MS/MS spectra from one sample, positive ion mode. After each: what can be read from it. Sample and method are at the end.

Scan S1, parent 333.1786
strong (>30%): 236.1257 [C11H19NNaO3+] 333.1777 [C16H26N2NaO4+ (precursor)]
medium (5-30%): 218.1159 [C11H17NNaO2+]
weak (<5%): 70.0655 [C4H8N+] 83.0491 178.1490 295.1765
C16H26N2NaO4+; most likely C16H26N2O4 as [M+Na]+. No structure assigned. Confidence 0.92. Retention time: 213 s.

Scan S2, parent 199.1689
strong (>30%): 55.0547 [C4H7+] 57.0703 [C4H9+] 69.0702 [C5H9+] 74.0966 83.0856 [C6H11+] 97.1010 [C7H13+] 107.0854 [C8H11+] 163.1480 [C12H19+]
medium (5-30%): 67.0546 [C5H7+] 71.0858 [C5H11+] 79.0546 [C6H7+] 81.0700 [C6H9+] 85.1012 [C6H13+] 91.0542 [C7H7+] 93.0698 [C7H9+] 95.0856 [C7H11+] 97.0647 [C6H9O+] 100.0756 109.1012 [C8H13+] 111.0799 [C7H11O+] 117.9592 121.1009 [C9H13+] 135.1166 [C10H15+] 181.1586 [C12H21O+]
weak (<5%): 68.9060 72.0443 111.1173 [C8H15+] 123.1160 [C9H15+]
The ion is C12H23O2+. Confidence 1.00. Retention time: 418 s.
Possible structures (probability): 5-Dodecanolide, CCCCCCCC1CCCC(=O)O1 as [M+H]+: 30%; 3-hydroxylauric acid, CCCCCCCCCC(O)CC(=O)O as [M+H-H2O]+: 3%; something else: 67%

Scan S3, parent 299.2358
strong (>30%): 159.1176 [C12H15+] 281.2257 [C21H29+] 299.2351 [C21H31O+ (precursor)]
medium (5-30%): 52.9281 56.0496 69.8806 81.0702 [C6H9+] 95.0855 [C7H11+] 107.0857 [C8H11+] 109.1016 [C8H13+] 119.0857 [C9H11+] 121.1012 [C9H13+] 131.0860 [C10H11+] 133.1010 [C10H13+] 145.1016 [C11H13+] 161.1319 [C12H17+] 171.1173 [C13H15+] 173.1325 [C13H17+] 185.1334 187.1494 197.0958 199.1489 [C15H19+] 229.7737 241.1945 [C18H25+]
The ion is C21H31O+. Likely class: Steroids and steroid derivatives. Confidence 1.00. Retention time: 289 s.
Possible structures (probability): 5beta-pregnan-3,20-dione, CC(=O)C1CCC2C3CCC4CC(=O)CCC4(C)C3CCC12C as [M+H-H2O]+: 45%; CC(=O)C1CCC2C3C=CC4=CCCCC4(C)C3CCC12C as [M+H]+: 11%; something else: 44%

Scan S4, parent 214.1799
strong (>30%): 168.1743 [C11H22N+] 214.1799 [C12H24NO2+ (precursor)]
medium (5-30%): 84.9597 158.9279 169.1768 176.9378 204.9327
weak (<5%): 100.9534 137.8643 159.9119 168.0262
C12H24NO2+; most likely C12H23NO2 as [M+H]+. No structure assigned. Likely class: Carboxylic acids and derivatives. Confidence 0.97. Retention time: 227 s.
Possible structures for C12H23NO2 [M+H]+ (probability): CCCCCCNC1(C(=O)O)CCCC1: 21%; 1-heptylpyrrolidine-2-carboxylic acid, CCCCCCCN1CCCC1C(=O)O: 8%; CCC=CCCCNC(C(=O)O)C(C)C: 4%; something else: 67%

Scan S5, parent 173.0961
strong (>30%): 145.1015 [C11H13+] 173.0959 [C12H13O+ (precursor)]
medium (5-30%): 55.0184 [C3H3O+] 56.9654 67.0547 [C5H7+] 91.0540 [C7H7+] 95.0860 109.1015 117.0701 [C9H9+] 122.0193 129.0700 [C10H9+] 131.0494 [C9H7O+] 131.0856 [C10H11+] 145.0651 [C10H9O+] 150.0151 155.0862 [C12H11+]
weak (<5%): 57.0340 [C3H5O+] 84.0810
The ion is best explained as C12H13O+. Retention time: 212 s.

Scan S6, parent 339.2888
strong (>30%): 69.0704 [C5H9+] 83.0860 [C6H11+] 95.0859 [C7H11+] 339.2898 [C21H39O3+ (precursor)]
medium (5-30%): 55.0548 [C4H7+] 57.0703 [C4H9+] 64.9232 64.9957 67.0547 [C5H7+] 71.0863 [C5H11+] 79.0547 [C6H7+] 81.0704 [C6H9+] 91.9117 97.1016 [C7H13+] 107.0859 [C8H11+] 109.1014 [C8H13+] 121.1020 [C9H13+] 149.1335 180.0855 190.8344
The ion is C21H39O3+. Confidence 1.00. Retention time: 393 s.

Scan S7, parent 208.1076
strong (>30%): 84.0444 [C4H6NO+] 166.0972 [C8H12N3O+] 190.0969 [C10H12N3O+] 208.1076 [C10H14N3O2+ (precursor)]
medium (5-30%): 83.0604 [C4H7N2+] 115.9642 117.9592 124.0866 [C6H10N3+] 125.0706 [C6H9N2O+] 148.0869 [C8H10N3+] 149.0594 [C9H9O2+] 149.0707 [C8H9N2O+] 149.0820 150.0657 [C7H8N3O+] 165.1135 167.0818 [C8H11N2O2+] 167.0935
weak (<5%): 58.0654 68.9092 85.9606 107.0604 [C6H7N2+] 125.0821 126.0670 135.9697 149.1065 [C9H13N2+]
C10H14N3O2+; most likely C10H13N3O2 as [M+H]+. No structure assigned. Confidence 0.86. Retention time: 705 s.
Possible structures for C10H13N3O2 [M+H]+ (probability): N-(3-acetamido-5-aminophenyl)acetamide, CC(=O)Nc1cc(N)cc(NC(C)=O)c1: 15%; N-(4-acetamido-3-aminophenyl)acetamide, CC(=O)Nc1ccc(NC(C)=O)c(N)c1: 7%; N-(5-acetyl-2,6-dimethylpyrimidin-4-yl)acetamide, CC(=O)Nc1nc(C)nc(C)c1C(C)=O: 4%; N-(3-acetamido-4-aminophenyl)acetamide, CC(=O)Nc1ccc(N)c(NC(C)=O)c1: 3%; something else: 71%

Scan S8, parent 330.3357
strong (>30%): 330.3363 [C20H44NO2+ (precursor)]
medium (5-30%): 76.0393 88.0758
weak (<5%): 57.0702 [C4H9+] 71.0859 [C5H11+] 86.9619 120.8738 296.0912
The ion is C20H44NO2+. Confidence 0.94. Retention time: 386 s.

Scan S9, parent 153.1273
strong (>30%): 83.0492 [C5H7O+] 97.0647 [C6H9O+] 153.1274 [C10H17O+ (precursor)]
medium (5-30%): 55.0183 [C3H3O+] 55.0547 [C4H7+] 67.0545 [C5H7+] 69.0701 [C5H9+] 70.9421 71.9521 79.0542 [C6H7+] 81.0703 [C6H9+] 83.0855 [C6H11+] 93.0699 [C7H9+] 95.0853 [C7H11+] 107.0855 [C8H11+] 109.1013 [C8H13+] 111.9684 135.1169 [C10H15+]
weak (<5%): 71.0495 111.0805
The ion is C10H17O+. Confidence 1.00. Retention time: 212 s.

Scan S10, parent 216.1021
strong (>30%): 91.0542 [C7H7+] 216.1020 [C13H14NO2+ (precursor)]
medium (5-30%): 112.0391 [C5H6NO2+] 117.0697 [C9H9+] 129.0695 [C10H9+] 138.0548 [C7H8NO2+] 155.0724 [C11H9N+•] 156.0807 [C11H10N+] 170.0960 [C12H12N+] 172.0753 [C11H10NO+] 173.0832 [C11H11NO+•] 174.0916 [C11H12NO+] 198.0913 [C13H12NO+]
weak (<5%): 70.0654 [C4H8N+] 92.0578 143.0850 [C11H11+] 144.0815 145.1006 180.0809 [C13H10N+]
The ion is C13H14NO2+. Confidence 0.99. Retention time: 209 s.

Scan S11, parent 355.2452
strong (>30%): 81.0700 [C6H9+] 95.0854 [C7H11+] 105.0698 [C8H9+] 107.0855 [C8H11+] 109.1011 [C8H13+] 119.0854 [C9H11+] 121.1010 [C9H13+] 133.1010 [C10H13+] 135.1166 [C10H15+] 145.1010 [C11H13+] 147.1167 [C11H15+] 159.1167 [C12H15+] 161.1324 [C12H17+] 173.1323 [C13H17+] 185.1323 [C14H17+] 199.1478 213.1636 337.2519
medium (5-30%): 93.0697 [C7H9+] 101.0596 [C5H9O2+] 131.0854 [C10H11+] 149.1324 [C11H17+] 171.1166 [C13H15+] 175.1479 [C13H19+] 187.1478 [C14H19+] 227.1790 [C17H23+] 241.1947 [C18H25+] 319.2419
Tentative composition C20H35O5+. This ion alone may not settle the call. Confidence 0.62. Retention time: 269 s.

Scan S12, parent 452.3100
strong (>30%): 110.0712 [C5H8N3+] 156.0769 [C6H10N3O2+] 452.3115 [C24H42N3O5+ (precursor)]
medium (5-30%): 71.0858 [C5H11+] 81.0700 [C6H9+] 95.0607 [C5H7N2+] 406.3080 [C23H40N3O3+]
weak (<5%): 57.0702 [C4H9+] 109.1003 [C8H13+] 112.0869 [C5H10N3+] 121.1015 [C9H13+] 145.1012 [C11H13+] 240.7542 278.8742
C24H42N3O5+; most likely C24H41N3O5 as [M+H]+. No structure assigned. Confidence 0.92. Retention time: 260 s.
Possible structures for C24H41N3O5 [M+H]+ (probability): O=C(O)CCCCCCCCCCCCCCCCC(=O)NC(Cc1cnc[nH]1)C(=O)O (in silico): 12%; O=C(CCCCCCCC1OC1CCCCCCCCO)NC(Cc1cnc[nH]1)C(=O)O (in silico): 4%; something else: 84%

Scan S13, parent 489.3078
strong (>30%): 86.0965 [C5H12N+] 116.0704 [C5H10NO2+] 120.0807 [C8H10N+] 233.1647 [C14H21N2O+] 261.1592 [C15H21N2O2+]
medium (5-30%): 69.0703 [C5H9+] 70.0656 [C4H8N+] 110.1311 159.0393 [C5H7N2O4+] 229.1548 [C11H21N2O3+]
weak (<5%): 66.8942
The ion is C26H41N4O5+. Confidence 1.00. Retention time: 212 s.

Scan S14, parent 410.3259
strong (>30%): 81.0701 [C6H9+] 95.0857 [C7H11+] 109.1014 [C8H13+] 147.1169 [C11H15+] 238.2537 [C16H32N+] 357.2774 [C24H37O2+]
medium (5-30%): 105.0698 [C8H9+] 107.0855 [C8H11+] 119.0852 [C9H11+] 121.1010 [C9H13+] 133.1012 [C10H13+] 135.1167 [C10H15+] 145.1017 [C11H13+] 149.1331 [C11H17+] 159.1175 [C12H15+] 161.1327 [C12H17+] 163.1487 [C12H19+] 173.1328 [C13H17+] 175.1486 [C13H19+] 199.1485 [C15H19+] 256.2637 [C16H34NO+] 333.1314 335.1451 338.2561 356.2650 389.1554 392.2560 407.1674
The ion is C24H44NO4+. Likely class: Steroids and steroid derivatives. Confidence 1.00. Retention time: 346 s.

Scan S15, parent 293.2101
strong (>30%): 67.0546 [C5H7+] 81.0699 [C6H9+] 95.0491 [C6H7O+] 95.0854 [C7H11+] 151.1116 [C10H15O+] 293.2101 [C18H29O3+ (precursor)]
medium (5-30%): 55.0547 [C4H7+] 55.9085 64.0507 69.0701 [C5H9+] 71.0856 [C5H11+] 83.0854 [C6H11+] 93.0699 [C7H9+] 105.0695 [C8H9+] 109.1011 [C8H13+] 121.1010 [C9H13+] 131.0855 [C10H11+] 135.1167 [C10H15+] 137.0960 [C9H13O+] 145.1007 [C11H13+] 159.1171 [C12H15+] 163.1113 [C11H15O+] 173.8079 177.1274 [C12H17O+] 268.0546 275.2000 [C18H27O2+]
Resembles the [M+H-H2O]+ spectrum of FA 18:2;O (m/z 279.2319); the precursor differs by +O -H2. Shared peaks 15, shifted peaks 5. That gives C18H29O3+. The link is tentative. Retention time: 351 s.

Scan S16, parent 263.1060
strong (>30%): 245.0957 [C18H13O+] 263.1062 [C18H15O2+ (precursor)]
medium (5-30%): 67.0543 [C5H7+] 78.0060 93.0701 [C7H9+] 95.0617 95.0686 95.0851 107.0854 118.0525 119.0486 [C8H7O+] 121.1012 147.1170 217.1020 [C17H13+] 235.1138 248.0837 [C17H12O2+•]
The ion is C18H15O2+. Confidence 0.99. Retention time: 256 s.

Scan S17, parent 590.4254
strong (>30%): 71.0858 [C5H11+] 89.0596 133.0858
medium (5-30%): 57.0704 [C4H9+] 85.1014 [C6H13+] 87.0443 [C4H7O2+] 121.0647 [C8H9O+] 147.0803 [C10H11O+] 165.0910 [C10H13O2+] 177.1123 247.2058 [C17H27O+] 291.2305 [C19H31O2+]
weak (<5%): 91.0547 [C7H7+] 209.1179 [C12H17O3+] 223.7488 324.3893 338.2710 524.9832
C31H60NO9+; most likely C31H56O9 as [M+NH4]+. No structure assigned. Confidence 0.97. Retention time: 413 s.
Possible structures for C31H56O9 [M+NH4]+ (probability): CCCCCCCCCc1ccc(OCCOCCOCCOCCOCCOCCOCCOCCO)cc1: 42%; CCCCCCC(C)(C)c1ccc(OCCOCCOCCOCCOCCOCCOCCOCCO)cc1: 7%; CCC(C)CCC(CC)c1ccc(OCCOCCOCCOCCOCCOCCOCCOCCO)cc1: 3%; something else: 48%

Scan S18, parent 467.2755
strong (>30%): 98.9843 [H4O4P+] 155.0100 [C3H8O5P+]
medium (5-30%): 67.0544 [C5H7+] 78.0428 86.0306 95.0854 [C7H11+] 173.0207 [C3H10O6P+] 306.6791 376.2257 419.6512 454.9163
C22H44O8P+; most likely C22H43O8P as [M+H]+. No structure assigned. Confidence 0.90. Retention time: 366 s.

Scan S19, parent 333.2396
strong (>30%): 58.0655 91.0542 [C7H7+] 240.2693 333.2389 [C19H34NaO3+ (precursor)]
medium (5-30%): 91.9104 241.2720
The ion is C19H34NaO3+. This ion alone may not settle the call. Confidence 0.96. Retention time: 429 s.

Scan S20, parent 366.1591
strong (>30%): 182.0493 [C6H8N5S+] 194.0493 [C7H8N5S+] 250.1116 [C11H16N5S+]
medium (5-30%): 117.0547 [C5H9O3+] 251.1151 366.1591 [C16H24N5O3S+ (precursor)]
weak (<5%): 99.0440
C16H24N5O3S+; most likely C16H23N5O3S as [M+H]+. No structure assigned. Confidence 0.95. Retention time: 266 s.
Possible structures for C16H23N5O3S [M+H]+ (probability): CSc1nc(NCC=C(C)C)c2ncn(C3CC(O)C(CO)O3)c2n1 (in silico): 19%; something else: 81%

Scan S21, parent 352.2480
strong (>30%): 352.2482 [C20H34NO4+ (precursor)]
medium (5-30%): 290.2108 [C18H28NO2+] 308.2216 [C18H30NO3+] 334.2357 [C20H32NO3+]
weak (<5%): 91.9126 141.1645 [C10H21+]
Tentative composition C20H34NO4+. Confidence 0.75. Retention time: 236 s.

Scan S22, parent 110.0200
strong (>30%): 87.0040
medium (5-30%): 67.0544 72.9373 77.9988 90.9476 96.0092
No confident match or formula. Retention time: 336 s.

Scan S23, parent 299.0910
strong (>30%): 107.0491 [C7H7O+]
medium (5-30%): 130.0658 239.0703 [C15H11O3+] 253.0857 [C16H13O3+] 281.0798 [C17H13O4+]
weak (<5%): 193.0501 [C10H9O4+] 299.0927 [C17H15O5+ (precursor)]
The ion is C17H15O5+. Confidence 1.00. Retention time: 210 s.

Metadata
Species: Mus musculus
Mass spectrometer: Q Exactive
Preparation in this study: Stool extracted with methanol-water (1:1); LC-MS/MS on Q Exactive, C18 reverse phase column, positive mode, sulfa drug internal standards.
Sleep: sleep deprivation
Latitude and longitude as deposited: 42.06 N, 87.67 W
Material: stool
Method: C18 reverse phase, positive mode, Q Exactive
Treatment: MV
Strain: C57BL/6N
Time: pre sleep deprivation
Extract: methanol-water (1:1)
Dataset: ONR Primary - Stool
Repository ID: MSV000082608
